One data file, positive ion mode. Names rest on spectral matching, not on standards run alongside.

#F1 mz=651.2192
85.0674 25
143.0810 24
177.1126 36
185.1334 21
188.1478 24
249.9113 21
309.2787 118
310.2831 41
336.0045 25
337.1048 999 C18H18NaO5+
338.1078 224
339.1086 84
339.1418 32
419.2941 21
631.4794 26
648.4914 23
649.3168 23
649.4447 38
Interpretation: Composition C36H36NaO10+; not identified further. Observed at 7.8 min.

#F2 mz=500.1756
140.0436 28
151.0367 36
155.0705 44 C8H11O3+
167.0674 46
181.0496 999 C9H9O4+
182.0534 164
183.0545 34
199.0620 86
200.0622 20
259.0850 22
267.1591 26
325.0917 56 C15H17O8+
337.1063 28
343.0999 191
344.1040 69
Interpretation: Ion C22H30NO12+, likely [M+NH4]+ of C22H26O12; structure open. Class: Tannins. Observed at 2.9 min.
Ranked candidates for C22H26O12 [M+NH4]+: 0.23 4-Hydroxy-2-methoxyphenol 1-O-(6-O-syringoyl)glucoside, COc1cc(O)ccc1OC1OC(COC(=O)c2cc(OC)c(O)c(OC)c2)C(O)C(O)C1O; 0.12 COc1cc(OC2OC(COC(=O)c3cc(OC)c(O)c(OC)c3)C(O)C(O)C2O)ccc1O; 0.65 other

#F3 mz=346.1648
91.0546 47 C7H7+
105.0346 83
119.0485 234 C8H7O+
143.0241 29
147.9173 32
149.0596 720 C9H9O2+
150.0630 93
151.0647 32
163.0752 999 C10H11O2+
164.0776 133
164.8037 30
165.1621 26
167.1110 27
176.0729 27
221.1831 30
236.2179 27
287.0901 26
329.1356 49
Interpretation: Ion C19H24NO5+, likely [M+NH4]+ of C19H20O5; structure open. Class: Benzene and substituted derivatives. Observed at 5.8 min.
Ranked candidates for C19H20O5 [M+NH4]+: 0.39 2-(2-benzoyloxyethoxy)ethyl 4-methylbenzoate, Cc1ccc(C(=O)OCCOCCOC(=O)c2ccccc2)cc1; 0.04 Cc1cccc(C(=O)OCCOCCOC(=O)c2ccccc2)c1 (in silico); 0.57 other

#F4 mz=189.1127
78.9408 26
97.0395 26
97.1013 150 C7H13+ (loss of C2H4O4)
98.1064 41
99.0808 104
107.0851 100 C8H11+ (loss of CH6O4)
108.0906 40
109.0675 33
113.0898 25
125.0959 476 C8H13O+ (loss of CH2O2 + H2O)
135.0791 60
143.1066 112 C8H15O2+ (loss of CH2O2)
153.0901 48 C9H13O2+ (loss of 2 H2O)
159.0667 29
164.1432 25
171.1012 366 C9H15O3+ (loss of H2O)
172.1045 58
189.1124 999 C9H17O4+ (precursor)
Interpretation: Level 3: C9H16O4 | [M+H]+ | Azelaic acid or isomer | O=C(O)CCCCCCCC(=O)O. Class: Fatty Acyls. Observed at 3.2 min.

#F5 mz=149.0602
77.0381 74 C6H5+ (loss of C3H4O2)
85.0767 52
91.0547 87 C7H7+ (loss of C2H2O2)
91.1173 22
105.0333 328 C7H5O+ (loss of C2H4O)
116.9789 87
121.1041 105
149.0598 999 C9H9O2+ (precursor)
Interpretation: Composition C9H9O2+; not identified further. May be an in-source fragment. Observed at 7.3 min.

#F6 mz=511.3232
151.0365 26
181.0491 259 C9H9O4+
199.0603 24
267.1573 999
268.1596 122
343.1019 66
Interpretation: Composition C26H48NaO8+; not identified further. Observed at 3.0 min.

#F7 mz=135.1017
89.0599 806 C4H9O2+ (loss of C2H6O)
92.0550 200
117.0883 351
117.8638 21
135.1014 999 C6H15O3+ (precursor)
Interpretation: Ion C6H15O3+, likely [M+H]+ of C6H14O3; structure open. Class: Organooxygen compounds. Observed at 1.3 min.
Ranked candidates for C6H14O3 [M+H]+: 0.25 2-(2-Ethoxyethoxy)ethanol, CCOCCOCCO; 0.75 other

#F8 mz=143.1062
83.0489 62 C5H7O+ (loss of C3H8O)
83.0860 69 C6H11+ (loss of C2H4O2)
83.1005 87
85.0653 275 C5H9O+ (loss of C3H6O)
97.0629 68
97.0990 66
98.0682 69
99.0846 66
107.0864 143 C8H11+ (loss of 2 H2O)
108.0866 64
115.0738 75
118.0364 71
125.0582 70
125.0956 719 C8H13O+ (loss of H2O)
126.1014 112
127.0795 69
141.0456 62
143.1071 999 C8H15O2+ (precursor)
Interpretation: Composition C8H15O2+; not identified further. Observed at 0.9 min.
Ranked candidates for C8H14O2 [M+H]+: 0.23 CCCC1CCCC(=O)O1; 0.06 gamma-Octanolactone, CCCCC1CCC(=O)O1; 0.71 other

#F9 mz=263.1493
97.1006 322 C7H13+
107.0863 114 C8H11+
125.0955 208 C8H13O+
135.0800 142 C9H11O+
171.1010 282 C9H15O3+ (loss of C3H8O3)
173.0579 276
189.1119 375 C9H17O4+ (loss of C3H6O2)
190.0619 189
203.0671 135
205.0852 393
209.1537 162
210.1585 107
217.0865 154
227.1271 766 C12H19O4+ (loss of 2 H2O)
227.1625 421
228.1308 273
245.1381 999 C12H21O5+ (loss of H2O)
246.1452 113
Interpretation: Ion C12H23O6+, likely [M+H]+ of C12H22O6; structure open. Class: Hydroxy acids and derivatives. Observed at 3.1 min.

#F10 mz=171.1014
79.0512 64
81.0703 29 C6H9+ (loss of C3H6O3)
83.0468 50
85.0649 76 C5H9O+ (loss of C4H6O2)
91.0519 35
93.0696 37 C7H9+ (loss of C2H6O3)
99.0442 221 C5H7O2+ (loss of C4H8O)
101.0230 276 C4H5O3+ (loss of C5H10)
107.0845 262 C8H11+ (loss of CH2O2 + H2O)
108.0884 34
111.0437 223 C6H7O2+ (loss of C3H8O)
115.0440 47
119.0291 33
125.0948 121
135.0797 84 C9H11O+ (loss of 2 H2O)
143.1053 33
153.0903 46 C9H13O2+ (loss of H2O)
171.1014 999 C9H15O3+ (precursor)
Interpretation: Composition C9H15O3+; not identified further. Observed at 4.1 min.

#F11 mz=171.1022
83.0492 56 C5H7O+ (loss of C4H8O2)
83.0866 123
84.0894 63
85.0638 57 C5H9O+ (loss of C4H6O2)
96.8712 45
97.1003 484 C7H13+ (loss of C2H2O3)
107.0857 141 C8H11+ (loss of CH2O2 + H2O)
115.0516 44
117.0688 53
125.0962 999 C8H13O+ (loss of CH2O2)
126.1002 68
129.1316 45
135.0811 185 C9H11O+ (loss of 2 H2O)
143.1038 57
145.0638 62
153.0895 122
155.1113 44
171.1022 81 C9H15O3+ (precursor)
Interpretation: Composition C9H15O3+; not identified further. Observed at 3.1 min.
Ranked candidates for C9H14O3 [M+H]+: 0.05 3-butyl-3-methyloxolane-2,5-dione, CCCCC1(C)CC(=O)OC1=O; 0.05 3,3,4,4-tetramethyloxane-2,6-dione, CC1(C)CC(=O)OC(=O)C1(C)C; 0.03 3-methyl-3-propyloxane-2,6-dione, CCCC1(C)CCC(=O)OC1=O; 0.87 other

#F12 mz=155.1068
85.0286 226 C4H5O2+ (loss of C5H10)
90.1218 55
91.0534 95 C7H7+ (loss of C2H8O2)
93.0707 91 C7H9+ (loss of C2H6O2)
95.0467 56
95.0851 447 C7H11+ (loss of C2H4O2)
96.0881 79
99.0440 89 C5H7O2+ (loss of C4H8)
109.1009 188 C8H13+ (loss of CH2O2)
110.1060 73
113.0603 87 C6H9O2+ (loss of C3H6)
114.0623 57
119.0853 175 C9H11+ (loss of 2 H2O)
123.0429 76
127.0462 58
137.0946 433
143.0597 112
155.1063 999 C9H15O2+ (precursor)
Interpretation: Composition C9H15O2+; not identified further. Class: Lactones. Observed at 3.6 min.
Ranked candidates for C9H14O2 [M+H]+: 0.09 Octahydrocoumarin, trans-(-)-, O=C1CCC2CCCCC2O1; 0.06 5-pentyl-3H-furan-2-one, CCCCCC1=CCC(=O)O1; 0.04 5-pent-4-enyloxolan-2-one, C=CCCCC1CCC(=O)O1; 0.81 other

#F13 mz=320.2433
89.0232 114 C3H5O3+
99.0056 28
126.0242 23
145.0861 999 C7H13O3+
146.0887 66
173.0802 21
201.1491 251 C11H21O3+
202.1527 43
219.1597 74 C11H23O4+
229.1436 85
247.1531 40
303.2171 214 C16H31O5+ (loss of NH3)
304.2221 26
305.2211 20
Interpretation: Ion C16H34NO5+, likely [M+NH4]+ of C16H30O5; structure open. Observed at 6.8 min.

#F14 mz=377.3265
85.1012 93 C6H13+
89.0589 184
107.0703 51 C4H11O3+
113.1322 73 C8H17+
114.1344 42
125.1345 39
127.1511 64
133.0864 299
144.0838 33
151.0978 57
152.1013 37
177.1118 198
177.1452 37
178.1144 87
195.1226 525 C8H19O5+
196.1268 56
271.2618 40 C17H35O2+
377.3266 999 C21H45O5+ (precursor)
Interpretation: Ion C21H45O5+, likely [M+H]+ of C21H44O5; structure open. Class: Organooxygen compounds. Observed at 6.8 min.
Ranked candidates for C21H44O5 [M+H]+: 0.43 2-[2-[2-(2-tridecoxyethoxy)ethoxy]ethoxy]ethanol, CCCCCCCCCCCCCOCCOCCOCCOCCO; 0.05 2-[2-[2-[2-(11-methyldodecoxy)ethoxy]ethoxy]ethoxy]ethanol, CC(C)CCCCCCCCCCOCCOCCOCCOCCO; 0.52 other

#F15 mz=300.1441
149.0238 999 C8H5O3+
150.0260 233
167.0319 72
167.1075 115 C10H15O2+
183.1029 104
187.1485 73
189.1231 70
207.0659 793 C11H11O4+ (loss of C3H11NO2)
208.0687 105
209.1174 223 C12H17O3+ (loss of C2H5NO3)
249.1525 151
263.0869 84
263.1692 80
265.1068 608 C14H17O5+ (loss of H2O + NH3)
266.1093 108
267.1584 583
283.1141 140
283.1530 72
Interpretation: Composition C14H22NO6+; not identified further. Observed at 3.2 min.

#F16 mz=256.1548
75.8889 43
101.0573 43
105.0325 254 C7H5O+
117.0908 143 C6H13O2+
163.0755 999 C10H11O2+ (loss of C3H11NO2)
164.0784 181
181.0852 51 C10H13O3+ (loss of C3H9NO)
193.1596 43
236.0989 117
237.1428 77
238.2414 44
239.1286 536 C13H19O4+ (loss of NH3)
239.1615 58
240.1349 54
241.1317 47
241.9901 45
245.0711 78
249.0698 51
Interpretation: Ion C13H22NO4+, likely [M+NH4]+ of C13H18O4; structure open. Class: Benzene and substituted derivatives. Observed at 4.4 min.

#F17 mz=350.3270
85.1020 57 C6H13+
89.0586 147
97.1042 30
99.1164 35
107.0689 35
125.0957 24
125.1310 25
127.1470 41
133.0868 132
151.0967 999 C6H15O4+
152.0997 55
183.2104 25
271.2599 55
272.2712 25
333.3009 760 C19H41O4+ (loss of NH3)
334.3043 310
335.3071 35
350.3265 52 C19H44NO4+ (precursor)
Interpretation: Ion C19H44NO4+, likely [M+NH4]+ of C19H40O4; structure open. Class: Organooxygen compounds. Observed at 7.0 min.
Ranked candidates for C19H40O4 [M+NH4]+: 0.50 2-[2-(2-tridecoxyethoxy)ethoxy]ethanol, CCCCCCCCCCCCCOCCOCCOCCO; 0.50 other

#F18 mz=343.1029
95.0486 49 C6H7O+
99.0472 35
105.0330 153 C7H5O+
127.0400 45 C6H7O3+
155.0708 36
163.0757 469 C10H11O2+
164.0771 34
181.0495 999 C9H9O4+
182.0540 116
183.0552 31
188.8740 29
199.0602 103 C9H11O5+
235.1314 35
307.1931 50
325.0921 65 C15H17O8+ (loss of H2O)
326.0966 37
341.1972 34
343.1033 101 C15H19O9+ (precursor)
Interpretation: Composition C15H19O9+; not identified further. Observed at 2.9 min.

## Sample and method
Sample origin: Homo sapiens
Acquired on: maXis
Study design: Skin and surface swab metabolomics of surfers sampled, covering body sites and the surfboard. The design compares body site and surfboard across volunteers.
Preparation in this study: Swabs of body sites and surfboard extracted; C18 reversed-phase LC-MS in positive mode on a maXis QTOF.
This injection: material: skin swab: Foot; method: C18 reversed phase, positive mode, maXis
Title: Surferbiome Ireland
Accession: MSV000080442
